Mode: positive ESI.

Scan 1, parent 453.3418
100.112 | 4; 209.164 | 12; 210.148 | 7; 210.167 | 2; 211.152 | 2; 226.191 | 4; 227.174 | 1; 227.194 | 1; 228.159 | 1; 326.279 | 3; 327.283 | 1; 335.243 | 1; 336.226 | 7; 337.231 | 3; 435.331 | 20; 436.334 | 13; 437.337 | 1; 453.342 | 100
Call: The ion is C24H45N4O4+. Class: Lactams. Confidence 1.00. Retention 247 s.
Annotated peaks: 100.112 C6H14N+ | 209.164 C12H21N2O+ | 210.148 C12H20NO2+ | 226.191 C12H24N3O+ | 228.159 C12H22NO3+ | 326.279 C18H36N3O2+ | 336.226 C18H30N3O3+ | 435.331 C24H43N4O3+ loss of H2O | 453.342 precursor

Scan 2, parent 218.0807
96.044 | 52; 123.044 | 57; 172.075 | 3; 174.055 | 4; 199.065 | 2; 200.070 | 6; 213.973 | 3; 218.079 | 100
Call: The ion is C12H12NO3+. Confidence 1.00. Retention 62 s.
Annotated peaks: 96.044 C5H6NO+ | 123.044 C7H7O2+ loss of C5H5NO | 172.075 C11H10NO+ loss of CH2O2 | 174.055 C10H8NO2+ loss of C2H4O | 200.070 C12H10NO2+ loss of H2O | 218.079 precursor

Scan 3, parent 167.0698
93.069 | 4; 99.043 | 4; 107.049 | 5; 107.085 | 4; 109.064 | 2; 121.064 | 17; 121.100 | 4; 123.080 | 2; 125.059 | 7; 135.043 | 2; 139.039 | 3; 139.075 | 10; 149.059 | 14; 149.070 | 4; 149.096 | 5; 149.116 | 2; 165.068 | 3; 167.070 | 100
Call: The ion is C9H11O3+. Confidence 1.00. Retention 91 s.
Annotated peaks: 93.069 C7H9+ loss of C2H2O3 | 99.043 C5H7O2+ loss of C4H4O | 107.049 C7H7O+ loss of C2H4O2 | 109.064 C7H9O+ loss of C2H2O2 | 121.064 C8H9O+ loss of CH2O2 | 123.080 C8H11O+ loss of CO2 | 125.059 C7H9O2+ loss of C2H2O | 135.043 C8H7O2+ loss of CH4O | 139.039 C7H7O3+ loss of C2H4 | 139.075 C8H11O2+ loss of CO | 149.059 C9H9O2+ loss of H2O | 167.070 precursor

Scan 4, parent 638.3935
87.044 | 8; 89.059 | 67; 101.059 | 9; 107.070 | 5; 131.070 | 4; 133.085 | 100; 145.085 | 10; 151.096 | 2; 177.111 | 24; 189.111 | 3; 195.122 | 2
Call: Ion C27H60NO15+, likely [M+NH4]+ of C27H56O15; structure open. Class: Glycerolipids. Confidence 0.96. Retention 235 s.
Annotated peaks: 87.044 C4H7O2+ | 89.059 C4H9O2+ | 101.059 C5H9O2+ | 107.070 C4H11O3+ | 133.085 C6H13O3+ | 145.085 C7H13O3+ | 177.111 C8H17O4+
Possible structures for C27H56O15 [M+NH4]+ (probability): OCCOCCOCCOCCOCCOCCOCCOCCOCCOCCOCCOCOCCOCCO: 11% | OCCOCCOCCOCCOCCOCCOCC(O)COCCOCCOCCOCCOCCOCCO (in silico): 10% | something else: 79%

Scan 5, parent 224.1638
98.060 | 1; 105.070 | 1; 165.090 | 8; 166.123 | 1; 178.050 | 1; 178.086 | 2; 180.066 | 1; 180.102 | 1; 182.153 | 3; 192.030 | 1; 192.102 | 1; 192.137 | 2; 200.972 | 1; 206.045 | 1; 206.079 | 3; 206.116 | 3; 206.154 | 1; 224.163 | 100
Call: The ion is C13H22NO2+. Confidence 0.94. Retention 39 s.
Annotated peaks: 98.060 C5H8NO+ | 105.070 C8H9+ | 165.090 C10H13O2+ loss of C3H9N | 166.123 C10H16NO+ loss of C3H6O | 182.153 C11H20NO+ loss of C2H2O | 192.137 C12H18NO+ loss of CH4O | 224.163 precursor

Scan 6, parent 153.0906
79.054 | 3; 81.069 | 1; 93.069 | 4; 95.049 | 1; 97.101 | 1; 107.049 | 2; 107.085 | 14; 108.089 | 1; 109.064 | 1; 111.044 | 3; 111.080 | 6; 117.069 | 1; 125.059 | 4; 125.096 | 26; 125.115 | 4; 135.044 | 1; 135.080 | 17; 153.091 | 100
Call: The ion is C9H13O2+. Confidence 1.00. Retention 210 s.
Annotated peaks: 79.054 C6H7+ loss of C3H6O2 | 81.069 C6H9+ loss of C3H4O2 | 93.069 C7H9+ loss of C2H4O2 | 97.101 C7H13+ loss of C2O2 | 107.049 C7H7O+ loss of C2H6O | 107.085 C8H11+ loss of CH2O2 | 109.064 C7H9O+ loss of C2H4O | 111.044 C6H7O2+ loss of C3H6 | 111.080 C7H11O+ loss of C2H2O | 117.069 C9H9+ loss of 2 H2O | 125.059 C7H9O2+ loss of C2H4 | 125.096 C8H13O+ loss of CO | 135.080 C9H11O+ loss of H2O | 153.091 precursor

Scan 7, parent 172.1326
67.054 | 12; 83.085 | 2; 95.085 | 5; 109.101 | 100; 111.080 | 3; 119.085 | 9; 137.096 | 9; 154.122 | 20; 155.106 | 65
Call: The ion is C9H18NO2+. Class: Lactones. Confidence 1.00. Retention 227 s.
Annotated peaks: 67.054 C5H7+ | 95.085 C7H11+ loss of C2H7NO2 | 109.101 C8H13+ loss of CH5NO2 | 119.085 C9H11+ loss of 2 H2O + NH3 | 137.096 C9H13O+ loss of H2O + NH3 | 154.122 C9H16NO+ loss of H2O | 155.106 C9H15O2+ loss of NH3

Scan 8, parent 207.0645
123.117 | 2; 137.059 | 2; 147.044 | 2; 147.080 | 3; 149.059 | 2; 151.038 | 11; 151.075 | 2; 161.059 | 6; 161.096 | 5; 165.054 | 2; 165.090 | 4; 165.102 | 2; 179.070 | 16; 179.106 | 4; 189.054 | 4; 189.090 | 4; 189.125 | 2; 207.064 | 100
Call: The ion is C11H11O4+. Confidence 1.00. Retention 222 s.
Annotated peaks: 137.059 C8H9O2+ loss of C3H2O2 | 147.044 C9H7O2+ loss of C2H4O2 | 149.059 C9H9O2+ loss of C2H2O2 | 151.038 C8H7O3+ loss of C3H4O | 151.075 C9H11O2+ loss of C2O2 | 161.059 C10H9O2+ loss of CH2O2 | 165.054 C9H9O3+ loss of C2H2O | 179.070 C10H11O3+ loss of CO | 189.054 C11H9O3+ loss of H2O | 207.064 precursor

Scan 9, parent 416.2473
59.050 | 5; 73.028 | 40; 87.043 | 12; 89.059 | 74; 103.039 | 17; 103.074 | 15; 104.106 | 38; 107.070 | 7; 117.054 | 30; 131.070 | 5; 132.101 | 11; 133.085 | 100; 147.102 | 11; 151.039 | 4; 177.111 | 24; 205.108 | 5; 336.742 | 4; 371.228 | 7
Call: The ion is C17H38NO10+. Confidence 0.96. Retention 232 s.
Annotated peaks: 59.050 C3H7O+ | 73.028 C3H5O2+ | 87.043 C4H7O2+ | 89.059 C4H9O2+ | 103.039 C4H7O3+ | 103.074 C5H11O2+ | 107.070 C4H11O3+ | 117.054 C5H9O3+ | 131.070 C6H11O3+ | 133.085 C6H13O3+ | 147.102 C7H15O3+ | 151.039 C8H7O3+ | 177.111 C8H17O4+

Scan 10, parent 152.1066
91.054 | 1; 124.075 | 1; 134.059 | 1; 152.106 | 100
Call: The ion is C9H14NO+. Confidence 0.97. Retention 120 s.
Annotated peaks: 91.054 C7H7+ loss of C2H7NO | 124.075 C7H10NO+ loss of C2H4 | 152.106 precursor
Possible structures for C9H13NO [M+H]+ (probability): Cathine, CC(N)C(O)c1ccccc1: 17% | something else: 83%

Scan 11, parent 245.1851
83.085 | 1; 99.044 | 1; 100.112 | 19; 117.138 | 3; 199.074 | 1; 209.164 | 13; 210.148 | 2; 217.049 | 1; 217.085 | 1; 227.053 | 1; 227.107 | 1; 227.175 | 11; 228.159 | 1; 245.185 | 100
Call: Ion C12H25N2O3+, likely [M+H]+ of C12H24N2O3; structure open. Confidence 0.97. Retention 104 s.
Annotated peaks: 100.112 C6H14N+ | 117.138 C6H17N2+ | 209.164 C12H21N2O+ loss of 2 H2O | 210.148 C12H20NO2+ loss of H2O + NH3 | 227.175 C12H23N2O2+ loss of H2O | 245.185 precursor
Possible structures for C12H24N2O3 [M+H]+ (probability): 6-(6-aminohexylamino)-6-oxohexanoic acid, NCCCCCCNC(=O)CCCCC(=O)O (in silico): 22% | something else: 78%

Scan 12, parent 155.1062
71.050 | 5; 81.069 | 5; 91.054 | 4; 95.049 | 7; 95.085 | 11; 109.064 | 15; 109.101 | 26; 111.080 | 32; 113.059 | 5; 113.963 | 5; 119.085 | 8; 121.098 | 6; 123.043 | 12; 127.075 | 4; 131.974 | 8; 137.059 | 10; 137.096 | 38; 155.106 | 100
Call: The ion is C9H15O2+. May be an in-source fragment. Confidence 1.00. Retention 221 s.
Annotated peaks: 71.050 C4H7O+ loss of C5H8O | 81.069 C6H9+ loss of C3H6O2 | 91.054 C7H7+ loss of C2H8O2 | 95.049 C6H7O+ loss of C3H8O | 95.085 C7H11+ loss of C2H4O2 | 109.064 C7H9O+ loss of C2H6O | 109.101 C8H13+ loss of CH2O2 | 111.080 C7H11O+ loss of C2H4O | 113.059 C6H9O2+ loss of C3H6 | 119.085 C9H11+ loss of 2 H2O | 127.075 C7H11O2+ loss of C2H4 | 137.096 C9H13O+ loss of H2O | 155.106 precursor

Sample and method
Source given for the study: environmental samples
MS platform: LTQ Orbitrap Elite
Study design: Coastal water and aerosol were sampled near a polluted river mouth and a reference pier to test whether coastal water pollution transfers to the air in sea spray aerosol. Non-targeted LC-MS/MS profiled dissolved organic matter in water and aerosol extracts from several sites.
Sample metadata: setting: coastal air; material: aerosol; method: LC-MS/MS positive mode, LTQ Orbitrap Elite; latitude and longitude as deposited: 32.54 N, 117.12 W; site: Border Field
Title: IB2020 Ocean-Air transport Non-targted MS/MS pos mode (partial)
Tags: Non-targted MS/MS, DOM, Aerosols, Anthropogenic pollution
